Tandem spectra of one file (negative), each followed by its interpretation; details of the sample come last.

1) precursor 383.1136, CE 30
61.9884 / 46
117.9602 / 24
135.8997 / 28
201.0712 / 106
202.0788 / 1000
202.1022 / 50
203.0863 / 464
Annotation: Formula C21H20O7 ([M-H]-), rings plus double bonds: 12. No structure assigned. Retention time: 7.1 min.
Fragment ions: 201.0712 C16H9-

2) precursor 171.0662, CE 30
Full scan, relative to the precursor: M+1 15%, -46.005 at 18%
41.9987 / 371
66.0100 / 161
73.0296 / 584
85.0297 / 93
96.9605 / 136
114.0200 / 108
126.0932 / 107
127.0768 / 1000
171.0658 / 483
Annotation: Composition C8H11O4-; not identified further. Confidence 1.00. Retention time: 9.9 min.
Fragment ions: 73.0296 C3H5O2-; 85.0297 C4H5O2-; 127.0768 C7H11O2-; 171.0658 precursor

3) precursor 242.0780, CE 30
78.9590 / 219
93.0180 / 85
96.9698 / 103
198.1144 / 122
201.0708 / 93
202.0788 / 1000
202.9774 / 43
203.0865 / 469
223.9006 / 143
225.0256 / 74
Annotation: Unknown. Retention time: 6.4 min.

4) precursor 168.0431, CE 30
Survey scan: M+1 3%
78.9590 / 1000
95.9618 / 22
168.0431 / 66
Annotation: Likely formula C4H12NO4P ([M-H]-, ion C4H11NO4P-). Confidence 0.97. Retention time: 6.1 min.
Structure candidates for C4H12NO4P [M-H]-, most likely first: Demanyl phosphate, CN(C)CCOP(=O)(O)O (0.15); 3-aminobutan-2-yl dihydrogen phosphate, CC(N)C(C)OP(=O)(O)O (0.05); 2-(ethylamino)ethyl dihydrogen phosphate, CCNCCOP(=O)(O)O (0.04); other (0.76)
Fragment ions: 78.9590 O3P-; 168.0431 precursor

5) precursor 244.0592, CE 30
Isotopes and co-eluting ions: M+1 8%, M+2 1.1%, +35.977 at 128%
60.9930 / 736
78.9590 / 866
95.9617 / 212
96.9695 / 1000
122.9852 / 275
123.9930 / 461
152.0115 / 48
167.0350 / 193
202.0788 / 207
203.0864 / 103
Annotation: Precursor ion composition C6H15NO7P-; no structure assigned. Retention time: 6.1 min.
Fragment ions: 60.9930 CHO3-; 78.9590 O3P-; 96.9695 H2O4P-; 122.9852 C2H4O4P-; 152.0115 C3H7NO4P-

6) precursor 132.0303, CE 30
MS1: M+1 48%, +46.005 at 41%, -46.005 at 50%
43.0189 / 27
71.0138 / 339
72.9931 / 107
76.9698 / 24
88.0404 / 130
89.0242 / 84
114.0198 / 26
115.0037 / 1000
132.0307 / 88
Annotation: Not annotated. Retention time: 6.9 min.

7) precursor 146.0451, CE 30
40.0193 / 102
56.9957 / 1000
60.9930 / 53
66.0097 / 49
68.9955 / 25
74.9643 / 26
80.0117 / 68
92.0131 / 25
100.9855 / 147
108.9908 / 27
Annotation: No annotation. Retention time: 7.8 min.

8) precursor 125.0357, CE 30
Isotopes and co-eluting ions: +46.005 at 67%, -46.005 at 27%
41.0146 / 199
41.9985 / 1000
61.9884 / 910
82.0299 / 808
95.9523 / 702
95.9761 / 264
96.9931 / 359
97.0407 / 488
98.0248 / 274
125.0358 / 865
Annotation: Composition C5H5N2O2-; not identified further. Confidence 1.00. Retention time: 9.8 min.
Fragment ions: 41.9985 CNO-; 82.0299 C4H4NO-; 97.0407 C4H5N2O-; 98.0248 C4H4NO2-; 125.0358 precursor

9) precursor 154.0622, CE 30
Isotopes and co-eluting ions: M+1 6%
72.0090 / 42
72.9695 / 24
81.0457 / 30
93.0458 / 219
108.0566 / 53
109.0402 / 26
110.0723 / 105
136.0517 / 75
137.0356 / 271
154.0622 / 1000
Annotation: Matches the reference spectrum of histidine. Formula C6H9N3O2, ion [M-H]-, structure NC(Cc1cnc[nH]1)C(=O)O. (Organic acids and derivatives / Carboxylic acids and derivatives). Retention time: 7.4 min.
Fragment ions: 72.0090 C2H2NO2-; 81.0457 C4H5N2- from *Cc1cnc[nH]1; 93.0458 C5H5N2-; 108.0566 C5H6N3-; 109.0402 C5H5N2O-; 110.0723 C5H8N3-; 136.0517 C6H6N3O-; 137.0356 C6H5N2O2-; 154.0622 precursor

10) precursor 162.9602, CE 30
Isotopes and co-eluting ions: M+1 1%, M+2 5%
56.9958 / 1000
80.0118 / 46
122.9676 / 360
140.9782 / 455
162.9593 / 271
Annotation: Unassigned. Retention time: 7.9 min.

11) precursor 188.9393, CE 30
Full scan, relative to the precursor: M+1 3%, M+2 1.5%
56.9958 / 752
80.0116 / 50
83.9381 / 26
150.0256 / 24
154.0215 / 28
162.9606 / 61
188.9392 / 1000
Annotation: Unassigned. Retention time: 7.7 min.

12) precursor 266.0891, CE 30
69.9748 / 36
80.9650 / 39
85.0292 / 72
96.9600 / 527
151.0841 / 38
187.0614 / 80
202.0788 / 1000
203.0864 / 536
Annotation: Not annotated. Retention time: 9.3 min.

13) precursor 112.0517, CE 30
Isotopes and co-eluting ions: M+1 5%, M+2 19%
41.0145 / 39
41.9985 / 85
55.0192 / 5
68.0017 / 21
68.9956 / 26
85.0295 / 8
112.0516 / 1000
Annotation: Likely formula C4H7N3O ([M-H]-, ion C4H6N3O-). Confidence 0.99. Retention time: 7.4 min.
Structure candidates for C4H7N3O [M-H]-, most likely first: Creatinine, CN1CC(=O)NC1=N (0.10); other (0.90)
Fragment ions: 41.9985 CNO-; 55.0192 C3H3O-; 68.0017 C2N2O-•; 112.0516 precursor

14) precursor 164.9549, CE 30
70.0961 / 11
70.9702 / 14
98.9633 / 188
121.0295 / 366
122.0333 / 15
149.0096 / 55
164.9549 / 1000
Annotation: No annotation. Retention time: 8.8 min.

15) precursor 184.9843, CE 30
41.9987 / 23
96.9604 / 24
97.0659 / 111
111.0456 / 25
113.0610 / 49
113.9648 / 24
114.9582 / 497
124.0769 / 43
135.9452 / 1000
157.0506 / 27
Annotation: No annotation. Retention time: 9.7 min.

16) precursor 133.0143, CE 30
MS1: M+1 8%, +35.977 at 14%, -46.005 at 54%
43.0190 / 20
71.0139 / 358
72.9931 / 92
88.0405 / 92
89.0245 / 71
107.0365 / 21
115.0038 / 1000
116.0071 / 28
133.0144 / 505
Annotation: Composition C4H5O5-; not identified further. Likely class: Hydroxy acids and derivatives. Possibly formed in the source. Confidence 1.00. Retention time: 6.1 min.
Fragment ions: 71.0139 C3H3O2-; 72.9931 C2HO3-; 89.0245 C3H5O3-; 115.0038 C4H3O4-; 133.0144 precursor

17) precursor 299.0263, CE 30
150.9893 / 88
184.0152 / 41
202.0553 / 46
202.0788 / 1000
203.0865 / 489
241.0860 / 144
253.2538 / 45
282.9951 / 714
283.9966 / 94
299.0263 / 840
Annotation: No annotation. Retention time: 9.8 min.

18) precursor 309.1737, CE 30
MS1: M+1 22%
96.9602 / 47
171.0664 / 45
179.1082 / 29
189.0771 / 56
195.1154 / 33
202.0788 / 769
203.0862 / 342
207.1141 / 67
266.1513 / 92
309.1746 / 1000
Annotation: Unassigned. Retention time: 9.4 min.

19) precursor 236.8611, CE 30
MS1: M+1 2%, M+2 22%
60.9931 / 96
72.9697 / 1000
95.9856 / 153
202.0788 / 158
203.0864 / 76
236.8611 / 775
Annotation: No annotation. Retention time: 7.2 min.

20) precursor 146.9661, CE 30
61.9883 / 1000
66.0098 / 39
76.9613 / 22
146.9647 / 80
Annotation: Unassigned. Retention time: 9.0 min.

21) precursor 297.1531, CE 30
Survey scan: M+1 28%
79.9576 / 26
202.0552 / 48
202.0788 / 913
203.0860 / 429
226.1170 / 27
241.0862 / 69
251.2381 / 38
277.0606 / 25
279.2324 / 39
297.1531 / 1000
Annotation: Unknown. Retention time: 9.6 min.

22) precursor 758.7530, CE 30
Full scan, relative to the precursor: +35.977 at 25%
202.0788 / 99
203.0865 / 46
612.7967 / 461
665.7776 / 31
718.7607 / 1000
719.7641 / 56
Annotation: Not annotated. Retention time: 7.7 min.

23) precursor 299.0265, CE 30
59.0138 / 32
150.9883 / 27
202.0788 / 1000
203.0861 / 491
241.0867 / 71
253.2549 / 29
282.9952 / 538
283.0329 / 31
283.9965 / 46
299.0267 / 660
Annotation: No annotation. Retention time: 9.3 min.

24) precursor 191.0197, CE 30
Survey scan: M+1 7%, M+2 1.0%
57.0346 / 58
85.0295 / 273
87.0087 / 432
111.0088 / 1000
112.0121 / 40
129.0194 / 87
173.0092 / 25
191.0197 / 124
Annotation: [M-H]- of Citric acid (C6H8O7); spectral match. O=C(O)CC(O)(CC(=O)O)C(=O)O. Compound class: Carboxylic acids and derivatives. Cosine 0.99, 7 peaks. Retention time: 6.4 min.
Fragment ions: 57.0346 C3H5O-; 85.0295 C4H5O2-; 87.0087 C3H3O3-; 111.0088 C5H3O3-; 129.0194 C5H5O4-; 173.0092 C6H5O6-; 191.0197 precursor

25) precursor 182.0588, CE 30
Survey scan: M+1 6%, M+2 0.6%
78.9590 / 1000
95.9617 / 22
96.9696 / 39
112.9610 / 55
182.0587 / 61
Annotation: Likely formula C5H14NO4P ([M-H]-, ion C5H13NO4P-). Likely class: Organic phosphoric acids and derivatives. Confidence 0.93. Retention time: 6.2 min.
Fragment ions: 78.9590 O3P-; 182.0587 precursor

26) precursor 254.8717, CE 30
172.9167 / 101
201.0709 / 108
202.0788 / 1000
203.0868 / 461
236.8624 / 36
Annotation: Not annotated. Retention time: 7.3 min.

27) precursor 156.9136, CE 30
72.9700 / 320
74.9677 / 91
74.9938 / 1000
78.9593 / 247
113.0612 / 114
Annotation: No annotation. Retention time: 7.3 min.

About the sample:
Instrument: Thermo Orbitrap Exploris 120
Preparation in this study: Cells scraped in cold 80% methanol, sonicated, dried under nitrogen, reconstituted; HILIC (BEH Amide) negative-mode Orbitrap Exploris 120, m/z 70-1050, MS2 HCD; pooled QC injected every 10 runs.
Sample metadata: run type: pooled QC; chromatography: HILIC; ACQUITY UPLC BEH Amide (150 x 2.1 mm, 1.7 μm); material: Tumor cells
Project: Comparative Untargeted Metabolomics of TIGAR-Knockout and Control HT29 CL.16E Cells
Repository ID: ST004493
